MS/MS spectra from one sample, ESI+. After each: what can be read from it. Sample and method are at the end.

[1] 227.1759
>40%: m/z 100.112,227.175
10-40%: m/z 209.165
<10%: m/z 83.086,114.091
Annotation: Composition C12H23N2O2+; not identified further. tR 3.0 min.
Annotated peaks: 227.175 = C12H23N2O2+ (precursor) | 209.165 = C12H21N2O+ (H2O lost) | 114.091 = C6H12NO+ | 100.112 = C6H14N+ | 83.086 = C6H11+

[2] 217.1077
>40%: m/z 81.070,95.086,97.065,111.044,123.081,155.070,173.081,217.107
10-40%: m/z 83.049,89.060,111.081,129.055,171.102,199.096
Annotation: Tentative composition C10H17O5+. tR 3.0 min.
Annotated peaks: 217.107 = C10H17O5+ (precursor) | 199.096 = C10H15O4+ (H2O lost) | 173.081 = C8H13O4+ (C2H4O lost) | 171.102 = C9H15O3+ (CH2O2 lost) | 155.070 = C8H11O3+ (C2H6O2 lost) | 129.055 = C6H9O3+ (C4H8O2 lost) | 123.081 = C8H11O+ (C2H6O4 lost) | 111.081 = C7H11O+ | 111.044 = C6H7O2+ | 97.065 = C6H9O+ | 95.086 = C7H11+ | 89.060 = C4H9O2+ | 83.049 = C5H7O+ | 81.070 = C6H9+

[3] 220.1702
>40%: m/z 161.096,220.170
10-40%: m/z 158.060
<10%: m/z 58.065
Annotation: Composition C14H22NO+; not identified further. tR 3.0 min.
Annotated peaks: 220.170 = C14H22NO+ (precursor) | 161.096 = C11H13O+ (C3H9N lost) | 58.065 = C3H8N+

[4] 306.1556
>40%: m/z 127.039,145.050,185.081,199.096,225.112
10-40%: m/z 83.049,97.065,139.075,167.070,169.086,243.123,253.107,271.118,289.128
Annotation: Ion C13H24NO7+, likely [M+NH4]+ of C13H20O7; structure open. tR 3.1 min.
Annotated peaks: 289.128 = C13H21O7+ (NH3 lost) | 271.118 = C13H19O6+ (H2O + NH3 lost) | 253.107 = C13H17O5+ (2 H2O + NH3 lost) | 243.123 = C12H19O5+ (CH5NO2 lost) | 225.112 = C12H17O4+ (CH7NO3 lost) | 199.096 = C10H15O4+ | 185.081 = C9H13O4+ | 169.086 = C9H13O3+ | 167.070 = C9H11O3+ | 145.050 = C6H9O4+ | 139.075 = C8H11O2+ | 127.039 = C6H7O3+ | 97.065 = C6H9O+ | 83.049 = C5H7O+

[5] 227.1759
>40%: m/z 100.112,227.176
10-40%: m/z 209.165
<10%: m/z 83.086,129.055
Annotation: Composition C12H23N2O2+; not identified further. tR 3.1 min.
Annotated peaks: 227.176 = C12H23N2O2+ (precursor) | 209.165 = C12H21N2O+ (H2O lost) | 100.112 = C6H14N+ | 83.086 = C6H11+

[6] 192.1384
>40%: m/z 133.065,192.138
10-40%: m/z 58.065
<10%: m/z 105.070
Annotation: Composition C12H18NO+; not identified further. tR 3.1 min.
Annotated peaks: 192.138 = C12H18NO+ (precursor) | 133.065 = C9H9O+ (C3H9N lost) | 105.070 = C8H9+ (C4H9NO lost) | 58.065 = C3H8N+
Chance of each structure for C12H18NO [M]+: (4-acetylphenyl)methyl-trimethylazanium, CC(=O)c1ccc(C[N+](C)(C)C)cc1, p=0.30 | not listed, p=0.70

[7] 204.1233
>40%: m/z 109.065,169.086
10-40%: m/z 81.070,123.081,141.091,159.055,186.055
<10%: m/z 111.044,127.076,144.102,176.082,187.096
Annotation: Composition C9H18NO4+; not identified further. tR 3.1 min.
Annotated peaks: 187.096 = C9H15O4+ (NH3 lost) | 169.086 = C9H13O3+ (H2O + NH3 lost) | 141.091 = C8H13O2+ (CH5NO2 lost) | 127.076 = C7H11O2+ (C2H7NO2 lost) | 123.081 = C8H11O+ (CH7NO3 lost) | 111.044 = C6H7O2+ (C3H11NO2 lost) | 109.065 = C7H9O+ (C2H9NO3 lost) | 81.070 = C6H9+

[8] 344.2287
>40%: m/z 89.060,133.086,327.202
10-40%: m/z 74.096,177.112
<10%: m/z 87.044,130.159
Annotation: [M+NH4]+ of C14H30O8: heptaethylene glycol, OCCOCCOCCOCCOCCOCCOCCO. Class: Organooxygen compounds. tR 3.1 min.
Annotated peaks: 327.202 = C14H31O8+ (NH3 lost) | 177.112 = C8H17O4+ (piece *CCOCCOCCOCCO) | 133.086 = C6H13O3+ (piece *CCOCCOCCO) | 89.060 = C4H9O2+ (piece *CCOCCO) | 87.044 = C4H7O2+
Chance of each structure for C14H30O8 [M+NH4]+: heptaethylene glycol, OCCOCCOCCOCCOCCOCCOCCO, p=0.95 | not listed, p=0.05

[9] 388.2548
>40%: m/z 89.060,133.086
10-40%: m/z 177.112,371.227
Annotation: [M+NH4]+ of C16H34O9: Octaethylene glycol, OCCOCCOCCOCCOCCOCCOCCOCCO. tR 3.2 min.
Annotated peaks: 371.227 = C16H35O9+ (NH3 lost) | 177.112 = C8H17O4+ (piece *CCOCCOCCOCCO) | 133.086 = C6H13O3+ (piece *CCOCCOCCO) | 89.060 = C4H9O2+ (piece *CCOCCO)
Chance of each structure for C16H34O9 [M+NH4]+: Octaethylene glycol, OCCOCCOCCOCCOCCOCCOCCOCCO, p=0.91 | not listed, p=0.09

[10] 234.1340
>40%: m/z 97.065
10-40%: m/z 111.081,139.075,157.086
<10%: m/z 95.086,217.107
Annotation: Composition C10H20NO5+; not identified further. Class: Lactones. tR 3.2 min.
Annotated peaks: 217.107 = C10H17O5+ (NH3 lost) | 157.086 = C8H13O3+ (C2H7NO2 lost) | 139.075 = C8H11O2+ (C2H9NO3 lost) | 111.081 = C7H11O+ | 97.065 = C6H9O+ | 95.086 = C7H11+

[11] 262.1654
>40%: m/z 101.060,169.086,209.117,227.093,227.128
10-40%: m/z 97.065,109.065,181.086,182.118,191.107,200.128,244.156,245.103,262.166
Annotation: Tentative composition C12H24NO5+. tR 3.2 min.
Annotated peaks: 262.166 = C12H24NO5+ (precursor) | 244.156 = C12H22NO4+ (H2O lost) | 227.128 = C12H19O4+ (H2O + NH3 lost) | 209.117 = C12H17O3+ (2 H2O + NH3 lost) | 200.128 = C10H18NO3+ (C2H6O2 lost) | 191.107 = C12H15O2+ (H9NO3 lost) | 182.118 = C10H16NO2+ (C2H8O3 lost) | 181.086 = C10H13O3+ (C2H11NO2 lost) | 169.086 = C9H13O3+ (C3H11NO2 lost) | 109.065 = C7H9O+ | 101.060 = C5H9O2+ | 97.065 = C6H9O+

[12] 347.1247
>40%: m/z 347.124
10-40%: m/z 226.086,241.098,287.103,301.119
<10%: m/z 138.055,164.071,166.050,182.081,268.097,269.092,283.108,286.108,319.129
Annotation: Composition C17H19N2O6+; not identified further. tR 3.2 min.
Annotated peaks: 347.124 = C17H19N2O6+ (precursor) | 319.129 = C16H19N2O5+ (CO lost) | 301.119 = C16H17N2O4+ (CH2O2 lost) | 287.103 = C15H15N2O4+ (C2H4O2 lost) | 286.108 = C16H16NO4+ (CH3NO2 lost) | 283.108 = C16H15N2O3+ (CH2O2 + H2O lost) | 269.092 = C15H13N2O3+ (C2H6O3 lost) | 268.097 = C16H14NO3+ (CH5NO3 lost) | 241.098 = C14H13N2O2+ | 226.086 = C14H12NO2+ | 182.081 = C9H12NO3+ | 166.050 = C8H8NO3+ | 164.071 = C9H10NO2+ | 138.055 = C7H8NO2+

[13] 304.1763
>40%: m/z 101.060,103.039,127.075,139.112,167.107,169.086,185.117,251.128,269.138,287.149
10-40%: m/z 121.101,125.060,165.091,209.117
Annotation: Composition C14H26NO6+; not identified further. tR 3.2 min.
Annotated peaks: 287.149 = C14H23O6+ (NH3 lost) | 269.138 = C14H21O5+ (H2O + NH3 lost) | 251.128 = C14H19O4+ (2 H2O + NH3 lost) | 209.117 = C12H17O3+ (C2H9NO3 lost) | 185.117 = C10H17O3+ | 169.086 = C9H13O3+ | 167.107 = C10H15O2+ | 165.091 = C10H13O2+ | 139.112 = C9H15O+ | 127.075 = C7H11O2+ | 125.060 = C7H9O2+ | 121.101 = C9H13+ | 103.039 = C4H7O3+ | 101.060 = C5H9O2+

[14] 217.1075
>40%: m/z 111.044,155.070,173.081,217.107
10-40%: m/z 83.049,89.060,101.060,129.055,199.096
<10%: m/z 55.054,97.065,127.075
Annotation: Composition C10H17O5+; not identified further. tR 3.2 min.
Annotated peaks: 217.107 = C10H17O5+ (precursor) | 199.096 = C10H15O4+ (H2O lost) | 173.081 = C8H13O4+ (C2H4O lost) | 155.070 = C8H11O3+ (C2H6O2 lost) | 129.055 = C6H9O3+ (C4H8O2 lost) | 127.075 = C7H11O2+ (C3H6O3 lost) | 111.044 = C6H7O2+ | 101.060 = C5H9O2+ | 97.065 = C6H9O+ | 89.060 = C4H9O2+ | 83.049 = C5H7O+ | 55.054 = C4H7+

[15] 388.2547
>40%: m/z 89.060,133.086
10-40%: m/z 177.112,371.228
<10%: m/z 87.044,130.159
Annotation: [M+NH4]+ of C16H34O9: Octaethylene glycol, OCCOCCOCCOCCOCCOCCOCCOCCO. tR 3.3 min.
Annotated peaks: 371.228 = C16H35O9+ (NH3 lost) | 177.112 = C8H17O4+ (piece *CCOCCOCCOCCO) | 133.086 = C6H13O3+ (piece *CCOCCOCCO) | 89.060 = C4H9O2+ (piece *CCOCCO) | 87.044 = C4H7O2+
Chance of each structure for C16H34O9 [M+NH4]+: Octaethylene glycol, OCCOCCOCCOCCOCCOCCOCCOCCO, p=0.91 | not listed, p=0.09

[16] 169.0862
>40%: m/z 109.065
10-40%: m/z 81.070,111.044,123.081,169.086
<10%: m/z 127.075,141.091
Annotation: Composition C9H13O3+; not identified further. tR 3.3 min.
Annotated peaks: 169.086 = C9H13O3+ (precursor) | 141.091 = C8H13O2+ (CO lost) | 127.075 = C7H11O2+ (C2H2O lost) | 123.081 = C8H11O+ (CH2O2 lost) | 111.044 = C6H7O2+ (C3H6O lost) | 109.065 = C7H9O+ (C2H4O2 lost) | 81.070 = C6H9+ (C3H4O3 lost)

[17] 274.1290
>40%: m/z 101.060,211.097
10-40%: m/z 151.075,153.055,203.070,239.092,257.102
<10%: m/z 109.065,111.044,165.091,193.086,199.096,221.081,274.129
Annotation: Ion C12H20NO6+, likely [M+NH4]+ of C12H16O6; structure open. tR 3.3 min.
Annotated peaks: 274.129 = C12H20NO6+ (precursor) | 257.102 = C12H17O6+ (NH3 lost) | 239.092 = C12H15O5+ (H2O + NH3 lost) | 221.081 = C12H13O4+ (2 H2O + NH3 lost) | 211.097 = C11H15O4+ (CH5NO2 lost) | 203.070 = C12H11O3+ (H9NO3 lost) | 199.096 = C10H15O4+ (C2H5NO2 lost) | 193.086 = C11H13O3+ (CH7NO3 lost) | 165.091 = C10H13O2+ | 153.055 = C8H9O3+ | 151.075 = C9H11O2+ | 111.044 = C6H7O2+ | 109.065 = C7H9O+ | 101.060 = C5H9O2+

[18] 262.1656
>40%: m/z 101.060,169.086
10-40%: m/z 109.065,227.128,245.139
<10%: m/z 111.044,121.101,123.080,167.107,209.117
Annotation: Ion C12H24NO5+, likely [M+NH4]+ of C12H20O5; structure open. tR 3.3 min.
Annotated peaks: 245.139 = C12H21O5+ (NH3 lost) | 227.128 = C12H19O4+ (H2O + NH3 lost) | 209.117 = C12H17O3+ (2 H2O + NH3 lost) | 169.086 = C9H13O3+ (C3H11NO2 lost) | 167.107 = C10H15O2+ (C2H9NO3 lost) | 123.080 = C8H11O+ | 121.101 = C9H13+ | 111.044 = C6H7O2+ | 109.065 = C7H9O+ | 101.060 = C5H9O2+

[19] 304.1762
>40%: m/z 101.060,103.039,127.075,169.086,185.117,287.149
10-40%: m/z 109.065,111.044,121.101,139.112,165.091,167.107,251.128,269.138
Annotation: Ion C14H26NO6+, likely [M+NH4]+ of C14H22O6; structure open. tR 3.3 min.
Annotated peaks: 287.149 = C14H23O6+ (NH3 lost) | 269.138 = C14H21O5+ (H2O + NH3 lost) | 251.128 = C14H19O4+ (2 H2O + NH3 lost) | 185.117 = C10H17O3+ | 169.086 = C9H13O3+ | 167.107 = C10H15O2+ | 165.091 = C10H13O2+ | 139.112 = C9H15O+ | 127.075 = C7H11O2+ | 121.101 = C9H13+ | 111.044 = C6H7O2+ | 109.065 = C7H9O+ | 103.039 = C4H7O3+ | 101.060 = C5H9O2+

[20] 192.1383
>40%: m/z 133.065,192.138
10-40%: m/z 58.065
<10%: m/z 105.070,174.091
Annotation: Composition C12H18NO+; not identified further. tR 3.3 min.
Annotated peaks: 192.138 = C12H18NO+ (precursor) | 133.065 = C9H9O+ (C3H9N lost) | 105.070 = C8H9+ (C4H9NO lost) | 58.065 = C3H8N+
Chance of each structure for C12H18NO [M]+: (4-acetylphenyl)methyl-trimethylazanium, CC(=O)c1ccc(C[N+](C)(C)C)cc1, p=0.30 | not listed, p=0.70

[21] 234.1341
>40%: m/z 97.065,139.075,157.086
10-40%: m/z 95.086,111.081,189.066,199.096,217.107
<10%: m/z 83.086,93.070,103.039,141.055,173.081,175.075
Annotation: Composition C10H20NO5+; not identified further. tR 3.3 min.
Annotated peaks: 217.107 = C10H17O5+ (NH3 lost) | 199.096 = C10H15O4+ (H2O + NH3 lost) | 173.081 = C8H13O4+ (C2H7NO lost) | 157.086 = C8H13O3+ (C2H7NO2 lost) | 141.055 = C7H9O3+ (C3H11NO2 lost) | 139.075 = C8H11O2+ (C2H9NO3 lost) | 111.081 = C7H11O+ | 103.039 = C4H7O3+ | 97.065 = C6H9O+ | 95.086 = C7H11+ | 93.070 = C7H9+ | 83.086 = C6H11+

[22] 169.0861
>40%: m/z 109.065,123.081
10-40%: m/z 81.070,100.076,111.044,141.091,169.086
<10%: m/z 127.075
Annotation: Composition C9H13O3+; not identified further. tR 3.4 min.
Annotated peaks: 169.086 = C9H13O3+ (precursor) | 141.091 = C8H13O2+ (CO lost) | 127.075 = C7H11O2+ (C2H2O lost) | 123.081 = C8H11O+ (CH2O2 lost) | 111.044 = C6H7O2+ (C3H6O lost) | 109.065 = C7H9O+ (C2H4O2 lost) | 81.070 = C6H9+ (C3H4O3 lost)

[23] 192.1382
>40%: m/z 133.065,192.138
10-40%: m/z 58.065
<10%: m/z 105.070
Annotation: Composition C12H18NO+; not identified further. tR 3.4 min.
Annotated peaks: 192.138 = C12H18NO+ (precursor) | 133.065 = C9H9O+ (C3H9N lost) | 105.070 = C8H9+ (C4H9NO lost) | 58.065 = C3H8N+
Chance of each structure for C12H18NO [M]+: (4-acetylphenyl)methyl-trimethylazanium, CC(=O)c1ccc(C[N+](C)(C)C)cc1, p=0.30 | not listed, p=0.70

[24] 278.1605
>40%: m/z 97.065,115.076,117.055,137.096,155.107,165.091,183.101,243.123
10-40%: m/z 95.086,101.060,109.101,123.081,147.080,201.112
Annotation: Ion C12H24NO6+, likely [M+NH4]+ of C12H20O6; structure open. tR 3.5 min.
Annotated peaks: 243.123 = C12H19O5+ (H2O + NH3 lost) | 201.112 = C10H17O4+ (C2H7NO2 lost) | 183.101 = C10H15O3+ (C2H9NO3 lost) | 165.091 = C10H13O2+ | 155.107 = C9H15O2+ | 147.080 = C10H11O+ | 137.096 = C9H13O+ | 123.081 = C8H11O+ | 117.055 = C5H9O3+ | 115.076 = C6H11O2+ | 109.101 = C8H13+ | 101.060 = C5H9O2+ | 97.065 = C6H9O+ | 95.086 = C7H11+

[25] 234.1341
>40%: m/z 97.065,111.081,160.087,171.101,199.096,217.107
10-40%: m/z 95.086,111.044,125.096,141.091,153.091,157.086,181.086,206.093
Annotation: Ion C10H20NO5+, likely [M+NH4]+ of C10H16O5; structure open. tR 3.5 min.
Annotated peaks: 217.107 = C10H17O5+ (NH3 lost) | 199.096 = C10H15O4+ (H2O + NH3 lost) | 181.086 = C10H13O3+ (2 H2O + NH3 lost) | 171.101 = C9H15O3+ (CH5NO2 lost) | 157.086 = C8H13O3+ (C2H7NO2 lost) | 153.091 = C9H13O2+ (CH7NO3 lost) | 141.091 = C8H13O2+ (C2H7NO3 lost) | 125.096 = C8H13O+ | 111.081 = C7H11O+ | 111.044 = C6H7O2+ | 97.065 = C6H9O+ | 95.086 = C7H11+

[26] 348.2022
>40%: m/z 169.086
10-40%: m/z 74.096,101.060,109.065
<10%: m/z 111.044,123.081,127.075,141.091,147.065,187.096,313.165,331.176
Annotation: Composition C16H30NO7+; not identified further. tR 3.5 min.
Annotated peaks: 331.176 = C16H27O7+ (NH3 lost) | 313.165 = C16H25O6+ (H2O + NH3 lost) | 187.096 = C9H15O4+ | 169.086 = C9H13O3+ | 147.065 = C6H11O4+ | 141.091 = C8H13O2+ | 127.075 = C7H11O2+ | 123.081 = C8H11O+ | 111.044 = C6H7O2+ | 109.065 = C7H9O+ | 101.060 = C5H9O2+

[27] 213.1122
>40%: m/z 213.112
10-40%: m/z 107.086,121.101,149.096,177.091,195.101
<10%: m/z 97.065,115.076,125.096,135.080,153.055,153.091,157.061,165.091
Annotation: Composition C11H17O4+; not identified further. tR 3.5 min.
Annotated peaks: 213.112 = C11H17O4+ (precursor) | 195.101 = C11H15O3+ (H2O lost) | 177.091 = C11H13O2+ (2 H2O lost) | 165.091 = C10H13O2+ (CH4O2 lost) | 153.091 = C9H13O2+ (C2H4O2 lost) | 153.055 = C8H9O3+ (C3H8O lost) | 149.096 = C10H13O+ (CH2O2 + H2O lost) | 135.080 = C9H11O+ (C2H6O3 lost) | 125.096 = C8H13O+ (C3H4O3 lost) | 121.101 = C9H13+ (C2H4O4 lost) | 115.076 = C6H11O2+ (C5H6O2 lost) | 107.086 = C8H11+ | 97.065 = C6H9O+

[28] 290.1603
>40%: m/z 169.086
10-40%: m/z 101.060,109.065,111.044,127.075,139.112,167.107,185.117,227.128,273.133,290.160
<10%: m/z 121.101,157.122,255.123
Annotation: Ion C13H24NO6+, likely [M+NH4]+ of C13H20O6; structure open. tR 3.5 min.
Annotated peaks: 290.160 = C13H24NO6+ (precursor) | 273.133 = C13H21O6+ (NH3 lost) | 255.123 = C13H19O5+ (H2O + NH3 lost) | 227.128 = C12H19O4+ (CH5NO2 lost) | 185.117 = C10H17O3+ | 169.086 = C9H13O3+ | 167.107 = C10H15O2+ | 157.122 = C9H17O2+ | 139.112 = C9H15O+ | 127.075 = C7H11O2+ | 121.101 = C9H13+ | 111.044 = C6H7O2+ | 109.065 = C7H9O+ | 101.060 = C5H9O2+
Chance of each structure for C13H20O6 [M+NH4]+: 6,8-dioxotridecanedioic acid, O=C(O)CCCCC(=O)CC(=O)CCCCC(=O)O, p=0.05 | CCC1CC(=O)OC(C)CC(=O)OC(C)CC(=O)O1, p=0.03 | CC(C)(CC(=O)CC(=O)CC(C)(C)C(=O)O)C(=O)O (in silico), p=0.03 | not listed, p=0.89

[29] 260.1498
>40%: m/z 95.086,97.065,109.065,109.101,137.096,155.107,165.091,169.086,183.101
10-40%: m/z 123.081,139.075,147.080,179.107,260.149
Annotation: Composition C12H22NO5+; not identified further. tR 3.5 min.
Annotated peaks: 260.149 = C12H22NO5+ (precursor) | 183.101 = C10H15O3+ (C2H7NO2 lost) | 179.107 = C11H15O2+ (CH7NO3 lost) | 169.086 = C9H13O3+ (C3H9NO2 lost) | 165.091 = C10H13O2+ (C2H9NO3 lost) | 155.107 = C9H15O2+ | 147.080 = C10H11O+ | 139.075 = C8H11O2+ | 137.096 = C9H13O+ | 123.081 = C8H11O+ | 109.101 = C8H13+ | 109.065 = C7H9O+ | 97.065 = C6H9O+ | 95.086 = C7H11+

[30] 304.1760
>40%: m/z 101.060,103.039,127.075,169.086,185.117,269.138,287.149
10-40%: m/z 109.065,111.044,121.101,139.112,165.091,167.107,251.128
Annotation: Composition C14H26NO6+; not identified further. tR 3.5 min.
Annotated peaks: 287.149 = C14H23O6+ (NH3 lost) | 269.138 = C14H21O5+ (H2O + NH3 lost) | 251.128 = C14H19O4+ (2 H2O + NH3 lost) | 185.117 = C10H17O3+ | 169.086 = C9H13O3+ | 167.107 = C10H15O2+ | 165.091 = C10H13O2+ | 139.112 = C9H15O+ | 127.075 = C7H11O2+ | 121.101 = C9H13+ | 111.044 = C6H7O2+ | 109.065 = C7H9O+ | 103.039 = C4H7O3+ | 101.060 = C5H9O2+

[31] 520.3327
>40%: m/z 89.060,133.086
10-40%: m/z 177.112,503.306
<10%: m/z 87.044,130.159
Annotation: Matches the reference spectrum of undecaethylene glycol. Formula C22H46O12, ion [M+NH4]+, structure OCCOCCOCCOCCOCCOCCOCCOCCOCCOCCOCCO. tR 3.5 min.
Annotated peaks: 503.306 = C22H47O12+ (NH3 lost) | 177.112 = C8H17O4+ (piece *CCOCCOCCOCCO) | 133.086 = C6H13O3+ (piece *CCOCCOCCO) | 89.060 = C4H9O2+ (piece *CCOCCO) | 87.044 = C4H7O2+

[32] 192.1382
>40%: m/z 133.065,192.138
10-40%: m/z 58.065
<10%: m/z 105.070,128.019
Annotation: Composition C12H18NO+; not identified further. tR 3.6 min.
Annotated peaks: 192.138 = C12H18NO+ (precursor) | 133.065 = C9H9O+ (C3H9N lost) | 105.070 = C8H9+ (C4H9NO lost) | 58.065 = C3H8N+
Chance of each structure for C12H18NO [M]+: (4-acetylphenyl)methyl-trimethylazanium, CC(=O)c1ccc(C[N+](C)(C)C)cc1, p=0.30 | not listed, p=0.70

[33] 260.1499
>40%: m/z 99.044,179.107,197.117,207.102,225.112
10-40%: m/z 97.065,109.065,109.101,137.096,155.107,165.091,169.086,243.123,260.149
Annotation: Ion C12H22NO5+, likely [M+NH4]+ of C12H18O5; structure open. tR 3.6 min.
Annotated peaks: 260.149 = C12H22NO5+ (precursor) | 243.123 = C12H19O5+ (NH3 lost) | 225.112 = C12H17O4+ (H2O + NH3 lost) | 207.102 = C12H15O3+ (2 H2O + NH3 lost) | 197.117 = C11H17O3+ (CH5NO2 lost) | 179.107 = C11H15O2+ (CH7NO3 lost) | 169.086 = C9H13O3+ (C3H9NO2 lost) | 165.091 = C10H13O2+ (C2H9NO3 lost) | 155.107 = C9H15O2+ | 137.096 = C9H13O+ | 109.101 = C8H13+ | 109.065 = C7H9O+ | 99.044 = C5H7O2+ | 97.065 = C6H9O+

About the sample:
Source given for the study: Cyanobacteria
Mass spectrometer: Q Exactive
Preparation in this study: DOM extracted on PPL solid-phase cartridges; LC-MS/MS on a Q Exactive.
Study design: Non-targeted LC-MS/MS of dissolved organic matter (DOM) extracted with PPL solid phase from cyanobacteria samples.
Material: dissolved organic matter PPL extract
Extract: PPL solid phase extraction
Project: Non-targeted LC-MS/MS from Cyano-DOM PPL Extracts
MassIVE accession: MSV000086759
